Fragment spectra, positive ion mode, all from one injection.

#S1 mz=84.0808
strong (>30%): 84.0809 [C5H10N+ (precursor)] 56.0498 [C3H6N+ (loss of C2H4)] 71.9520
medium (5-30%): 56.9651
weak (<5%): 55.0546 [C4H7+ (loss of CH3N)]
Annotation?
Ion formula C5H10N+; adduct and structure open. Confidence 1.00. Retention time: 484 s. CE 32.
Structure candidates, most likely first: Prolinol, OCC1CCCN1 as [M+H-H2O]+ (0.09); piperidin-3-ol, OC1CCCNC1 as [M+H-H2O]+ (0.09); Tetrahydropyridine, C1=CNCCC1 as [M+H]+ (0.05); not listed (0.77)

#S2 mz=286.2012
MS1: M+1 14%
strong (>30%): 85.0285 [C4H5O2+] 286.2011 [C15H28NO4+ (precursor)]
medium (5-30%): 227.1279 [C12H19O4+ (loss of C3H9N)] 60.0810 [C3H10N+]
weak (<5%): 97.1013 [C7H13+ (loss of C8H15NO4)]
What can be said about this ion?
Ion formula C15H28NO4+; adduct and structure open. Class: Fatty Acyls. Confidence 1.00. Retention time: 486 s. CE 32.

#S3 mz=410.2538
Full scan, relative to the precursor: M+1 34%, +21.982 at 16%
strong (>30%): 410.2543 [C22H36NO6+ (precursor)]
medium (5-30%): 294.1692 [C16H24NO4+ (loss of C6H12O2)] 392.2458 81.0698 [C6H9+] 248.1646 [C15H22NO2+ (loss of C7H14O4)]
weak (<5%): 234.1494 [C14H20NO2+ (loss of C8H16O4)] 136.0766 [C8H10NO+] 280.1579 346.2397 364.2504 99.0806 [C6H11O+] 378.2716 276.1591 [C16H22NO3+ (loss of C6H14O3)] 219.1437 120.0813 [C8H10N+] 145.1024 374.2307 183.1178 [C14H15+] 374.4345 125.0963 [C8H13O+] 230.1550 [C15H20NO+ (loss of C7H16O5)] 86.0971 [C5H12N+]
Annotation?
Ion formula C22H36NO6+; adduct and structure open. Confidence 0.99. Retention time: 488 s. CE 32.

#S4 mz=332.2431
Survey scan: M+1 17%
strong (>30%): 332.2464 [C17H34NO5+ (precursor)] 85.0285 [C4H5O2+]
medium (5-30%): 255.1599 [C14H23O4+ (loss of C3H11NO)] 153.1274 [C10H17O+ (loss of C7H17NO4)] 60.0811 [C3H10N+]
weak (<5%): 135.1181 314.1905 296.1731
Identity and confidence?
acylcarnitine; CAR 10:0;O; C17H33NO5; [M+H]+. Retention time: 489 s. CE 32.

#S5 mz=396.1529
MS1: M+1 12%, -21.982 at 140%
strong (>30%): 396.1533 [C19H23N3NaO5+ (precursor)]
medium (5-30%): 299.1006 [C14H16N2NaO4+ (loss of C5H7NO)] 138.0526 [C5H9NNaO2+]
weak (<5%): 281.0896 [C14H14N2NaO3+ (loss of C5H9NO2)] 378.2635 253.0945 [C13H14N2NaO2+ (loss of C6H9NO3)] 152.0314 [C5H7NNaO3+]
What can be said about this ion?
Ion C19H23N3NaO5+, likely [M+Na]+ of C19H23N3O5; structure open. Confidence 0.98. Retention time: 493 s. CE 32.
Structure candidates for C19H23N3O5 [M+Na]+, most likely first: O=C1CCC(C(=O)NC(Cc2ccccc2)C(=O)N2CCCC2C(=O)O)N1 (0.48); CC(C)CC(C(=O)N1CCCC1C(=O)O)n1c(O)nc2ccccc2c1=O (0.05); not listed (0.47)

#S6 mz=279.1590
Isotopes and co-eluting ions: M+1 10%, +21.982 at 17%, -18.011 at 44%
strong (>30%): 261.1484 [C16H21O3+ (loss of H2O)]
medium (5-30%): 149.0236 [C8H5O3+ (loss of C8H18O)] 137.0595 [C8H9O2+ (loss of C8H14O2)] 163.0760 [C10H11O2+ (loss of C6H12O2)] 243.1364 233.1531 [C15H21O2+ (loss of CH2O2)] 219.1369 201.1268 [C14H17O+ (loss of C2H6O3)] 159.1166 [C12H15+ (loss of C4H8O4)] 135.0802 [C9H11O+ (loss of C7H12O3)] 151.0746 [C9H11O2+ (loss of C7H12O2)] 173.0960 [C12H13O+ (loss of C4H10O3)] 121.0642 [C8H9O+ (loss of C8H14O3)] 147.0810 [C10H11O+ (loss of C6H12O3)] 93.0694 [C7H9+ (loss of C9H14O4)] 183.1172 [C14H15+ (loss of C2H8O4)] 105.0699 [C8H9+ (loss of C8H14O4)]
weak (<5%): 208.8838 133.0647 [C9H9O+ (loss of C7H14O3)] 81.0697 [C6H9+ (loss of C10H14O4)] 159.0815 [C11H11O+ (loss of C5H12O3)] 225.1272 [C16H17O+ (loss of 3 H2O)]
What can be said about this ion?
Ion C16H23O4+, likely [M+H]+ of C16H22O4; structure open. Confidence 0.84. Retention time: 494 s. CE 32.

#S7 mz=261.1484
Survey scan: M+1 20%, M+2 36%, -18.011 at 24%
strong (>30%): 163.0759 [C10H11O2+ (loss of C6H10O)] 201.1267 [C14H17O+ (loss of C2H4O2)] 93.0698 [C7H9+ (loss of C9H12O3)] 137.0597 [C8H9O2+ (loss of C8H12O)] 233.1540 [C15H21O2+ (loss of CO)] 219.1381 [C14H19O2+ (loss of C2H2O)] 159.1178 [C12H15+ (loss of C4H6O3)] 135.0819 243.1384 [C16H19O2+ (loss of H2O)] 105.0701 [C8H9+ (loss of C8H12O3)] 131.0856 [C10H11+ (loss of C6H10O3)] 145.1020 [C11H13+ (loss of C5H8O3)] 84.9602 117.0702 [C9H9+ (loss of C7H12O3)] 119.0862 [C9H11+ (loss of C7H10O3)] 151.0757 [C9H11O2+ (loss of C7H10O)] 133.0645 [C9H9O+ (loss of C7H12O2)] 84.0441 133.1014 [C10H13+ (loss of C6H8O3)] 183.1169 [C14H15+ (loss of C2H6O3)] 247.0217 225.1660
Best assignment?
Ion formula C16H21O3+; adduct and structure open. Confidence 1.00. Retention time: 495 s. CE 32.

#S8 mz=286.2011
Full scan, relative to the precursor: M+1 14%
strong (>30%): 85.0285 [C4H5O2+] 286.2014 [C15H28NO4+ (precursor)]
medium (5-30%): 227.1279 [C12H19O4+ (loss of C3H9N)] 125.0962 [C8H13O+ (loss of C7H15NO3)] 60.0810 [C3H10N+]
Which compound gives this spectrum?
Ion formula C15H28NO4+; adduct and structure open. Class: Fatty Acyls. Confidence 1.00. Retention time: 496 s. CE 32.

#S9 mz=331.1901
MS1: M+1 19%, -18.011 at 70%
strong (>30%): 313.1799 [C20H25O3+ (loss of H2O)] 331.1859
medium (5-30%): 295.1679 267.1737 [C19H23O+ (loss of CH2O2 + H2O)] 199.1124 [C14H15O+ (loss of C6H12O3)] 215.1080 217.1238 201.0912 [C13H13O2+ (loss of C7H14O2)] 285.1830 187.1115 [C13H15O+ (loss of C7H12O3)] 69.0698 [C5H9+] 277.1580 [C20H21O+ (loss of 3 H2O)] 271.1297 225.1294 143.0854 [C11H11+ (loss of C9H16O4)] 142.1311 157.0670 93.0696 [C7H9+] 197.0988 81.0704 [C6H9+] 253.1213 157.0989
Annotation?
Ion formula C20H27O4+; adduct and structure open. Confidence 1.00. Retention time: 496 s. CE 32.

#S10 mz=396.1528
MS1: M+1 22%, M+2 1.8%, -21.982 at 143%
strong (>30%): 396.1532 [C19H23N3NaO5+ (precursor)]
medium (5-30%): 299.1000 [C14H16N2NaO4+ (loss of C5H7NO)] 138.0525 [C5H9NNaO2+]
weak (<5%): 281.0898 [C14H14N2NaO3+ (loss of C5H9NO2)] 253.0952 [C13H14N2NaO2+ (loss of C6H9NO3)]
What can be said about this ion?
Ion C19H23N3NaO5+, likely [M+Na]+ of C19H23N3O5; structure open. Confidence 0.98. Retention time: 497 s. CE 32.
Structure candidates for C19H23N3O5 [M+Na]+, most likely first: O=C1CCC(C(=O)NC(Cc2ccccc2)C(=O)N2CCCC2C(=O)O)N1 (0.48); CC(C)CC(C(=O)N1CCCC1C(=O)O)n1c(O)nc2ccccc2c1=O (0.05); not listed (0.47)

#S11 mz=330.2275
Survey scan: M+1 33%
strong (>30%): 330.2288 [C17H32NO5+ (precursor)] 169.1225 [C10H17O2+ (loss of C7H15NO3)] 141.1283 [C9H17O+ (loss of C8H15NO4)] 85.0285 [C4H5O2+]
medium (5-30%): 297.8719 302.8220 59.0710 175.9172
What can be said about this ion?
Ion formula C17H32NO5+; adduct and structure open. Class: Fatty Acyls. Confidence 0.95. Retention time: 500 s. CE 32.

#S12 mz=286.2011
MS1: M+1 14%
strong (>30%): 85.0284 [C4H5O2+] 286.2010 [C15H28NO4+ (precursor)]
medium (5-30%): 227.1277 [C12H19O4+ (loss of C3H9N)] 60.0811 [C3H10N+] 97.1012 [C7H13+ (loss of C8H15NO4)]
Annotation?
Ion formula C15H28NO4+; adduct and structure open. Class: Fatty Acyls. Confidence 1.00. Retention time: 500 s. CE 32.

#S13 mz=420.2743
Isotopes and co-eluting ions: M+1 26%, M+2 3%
strong (>30%): 420.2742 [C24H38NO5+ (precursor)] 402.2638 [C24H36NO4+ (loss of H2O)]
medium (5-30%): 384.2533 [C24H34NO3+ (loss of 2 H2O)] 374.2679 70.0653 [C4H8N+]
weak (<5%): 81.0699 [C6H9+] 366.2427 [C24H32NO2+ (loss of 3 H2O)] 162.0909 [C10H12NO+] 148.0756 [C9H10NO+] 149.0838
Which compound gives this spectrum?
Ion C24H38NO5+, likely [M+H]+ of C24H37NO5; structure open. Confidence 0.86. Retention time: 502 s. CE 32.
Structure candidates for C24H37NO5 [M+H]+, most likely first: Aspochalasin E, CC1=CC2C=C(C)C(C)C3C(CC(C)C)NC(=O)C23C(=O)CC(O)C(O)C(O)CC1 (0.15); not listed (0.85)

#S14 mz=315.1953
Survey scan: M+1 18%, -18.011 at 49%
strong (>30%): 315.1957 [C20H27O3+ (precursor)] 297.1849 [C20H25O2+ (loss of H2O)]
medium (5-30%): 279.1735 169.1016 [C13H13+ (loss of C7H14O3)] 301.0591 171.1172 [C13H15+ (loss of C7H12O3)] 199.1115 [C14H15O+ (loss of C6H12O2)] 261.1629 195.1166 [C15H15+ (loss of C5H12O3)] 187.1132 181.1015 [C14H13+ (loss of C6H14O3)] 157.1018 [C12H13+ (loss of C8H14O3)] 143.0854 [C11H11+ (loss of C9H16O3)] 131.0860 [C10H11+ (loss of C10H16O3)] 237.1646 [C18H21+ (loss of C2H6O3)] 183.1180 213.1291 145.1013 [C11H13+ (loss of C9H14O3)] 185.0961 [C13H13O+ (loss of C7H14O2)] 235.1469 155.0849 [C12H11+ (loss of C8H16O3)] 129.0697 [C10H9+ (loss of C10H18O3)]
What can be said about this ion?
Ion formula C20H27O3+; adduct and structure open. Confidence 1.00. Retention time: 502 s. CE 32.

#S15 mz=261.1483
strong (>30%): 161.0970 [C11H13O+ (loss of C5H8O2)] 135.0818 243.1824 119.0859 [C9H11+ (loss of C7H10O3)] 165.0921 [C10H13O2+ (loss of C6H8O)] 133.1017 [C10H13+ (loss of C6H8O3)] 159.1184 95.0860 [C7H11+ (loss of C9H10O3)] 145.1019 [C11H13+ (loss of C5H8O3)] 147.0815 [C10H11O+ (loss of C6H10O2)] 131.0861 [C10H11+ (loss of C6H10O3)] 185.1337 107.0860 [C8H11+ (loss of C8H10O3)] 225.1654 157.1022 [C12H13+ (loss of C4H8O3)] 233.1534 [C15H21O2+ (loss of CO)] 163.0759 [C10H11O2+ (loss of C6H10O)] 81.0701 [C6H9+ (loss of C10H12O3)] 69.0703 [C5H9+ (loss of C11H12O3)] 93.0703 [C7H9+ (loss of C9H12O3)] 201.1658 117.0702 [C9H9+ (loss of C7H12O3)]
Which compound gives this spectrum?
Ion formula C16H21O3+; adduct and structure open. Confidence 0.99. Retention time: 503 s. CE 32.

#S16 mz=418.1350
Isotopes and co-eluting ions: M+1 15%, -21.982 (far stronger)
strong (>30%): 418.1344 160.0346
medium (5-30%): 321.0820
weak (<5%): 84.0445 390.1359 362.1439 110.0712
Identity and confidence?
Unknown. Retention time: 504 s. CE 32.

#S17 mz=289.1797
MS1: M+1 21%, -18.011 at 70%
strong (>30%): 289.1819 [C18H25O3+ (precursor)] 271.1693 [C18H23O2+ (loss of H2O)]
medium (5-30%): 225.1639 [C17H21+ (loss of CH2O2 + H2O)] 145.1018 [C11H13+ (loss of C7H12O3)] 231.1392 95.0859 [C7H11+ (loss of C11H14O3)] 117.0702 [C9H9+ (loss of C9H16O3)] 185.1335 [C14H17+ (loss of C4H8O3)] 131.0862 [C10H11+ (loss of C8H14O3)] 253.1608 243.1744 [C17H23O+ (loss of CH2O2)] 169.1017 [C13H13+ (loss of C5H12O3)] 183.1176 [C14H15+ (loss of C4H10O3)] 171.1165 [C13H15+ (loss of C5H10O3)] 143.0855 [C11H11+ (loss of C7H14O3)] 211.1493 [C16H19+ (loss of C2H6O3)] 129.0708 [C10H9+ (loss of C8H16O3)] 91.0541 [C7H7+ (loss of C11H18O3)] 157.1010 [C12H13+ (loss of C6H12O3)] 81.0699 229.1599 191.1073
Best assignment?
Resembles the [M+H-H2O]+ spectrum of 5,9-dimethyltetracyclo[11.2.1.0,.0,]hexadecane-5,14-dicarboxylic acid (CC1(C(=O)O)CCCC2(C)C3CCC4CC3(CCC12)CC4C(=O)O, m/z 317.2111); the precursor differs by -C2H4. That gives C18H25O3+. The link is tentative. Retention time: 505 s. CE 32.

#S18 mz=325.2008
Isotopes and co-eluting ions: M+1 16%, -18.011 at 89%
strong (>30%): 271.1698 [C18H23O2+ (loss of 3 H2O)] 289.1809 [C18H25O3+ (loss of 2 H2O)] 131.0861 [C10H11+ (loss of C8H18O5)] 202.8741 243.1774 225.1630 [C17H21+ (loss of CH8O5)] 308.9722 81.0703 [C6H9+] 199.1487 [C15H19+ (loss of C3H10O5)] 95.0858 [C7H11+] 145.1016 [C11H13+ (loss of C7H16O5)] 185.1354 117.0709 [C9H9+] 133.1028
medium (5-30%): 121.1022 [C9H13+] 119.0860 [C9H11+] 296.9574 157.1010 [C12H13+ (loss of C6H16O5)] 143.0855 [C11H11+ (loss of C7H18O5)] 303.1394 93.0703 [C7H9+] 129.0698 [C10H9+ (loss of C8H20O5)]
Which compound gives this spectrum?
Ion formula C18H29O5+; adduct and structure open. Confidence 1.00. Retention time: 505 s. CE 32.

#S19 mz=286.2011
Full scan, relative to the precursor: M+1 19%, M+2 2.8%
strong (>30%): 85.0285 [C4H5O2+] 286.2012 [C15H28NO4+ (precursor)]
medium (5-30%): 227.1277 [C12H19O4+ (loss of C3H9N)] 60.0810 [C3H10N+] 125.0964 [C8H13O+ (loss of C7H15NO3)]
Annotation?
Ion formula C15H28NO4+; adduct and structure open. Class: Fatty Acyls. Confidence 1.00. Retention time: 505 s. CE 32.

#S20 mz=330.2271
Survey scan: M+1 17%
strong (>30%): 330.2278 [C17H32NO5+ (precursor)] 85.0285 [C4H5O2+]
medium (5-30%): 109.1013 [C8H13+] 253.1441 [C14H21O4+ (loss of C3H11NO)] 123.1178 [C9H15+] 127.1118 [C8H15O+] 157.0503 [C7H9O4+ (loss of C10H23NO)] 81.0699 [C6H9+] 60.0808 [C3H10N+] 141.1283 [C9H17O+ (loss of C8H15NO4)]
weak (<5%): 271.1536 [C14H23O5+ (loss of C3H9N)] 67.0543 [C5H7+] 151.1102 144.1022 [C7H14NO2+ (loss of C10H18O3)] 169.1228 [C10H17O2+ (loss of C7H15NO3)]
What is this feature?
[M+H]+ of CAR 10:1;O, C17H31NO5 (rule-based lipid annotation). Retention time: 505 s. CE 32.

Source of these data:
MS platform: Thermo Q Exactive HF-X Orbitrap
Study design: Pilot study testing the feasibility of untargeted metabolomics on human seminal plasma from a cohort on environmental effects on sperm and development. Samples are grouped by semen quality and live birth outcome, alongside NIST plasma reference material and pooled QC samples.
Run type: pooled QC
Sample: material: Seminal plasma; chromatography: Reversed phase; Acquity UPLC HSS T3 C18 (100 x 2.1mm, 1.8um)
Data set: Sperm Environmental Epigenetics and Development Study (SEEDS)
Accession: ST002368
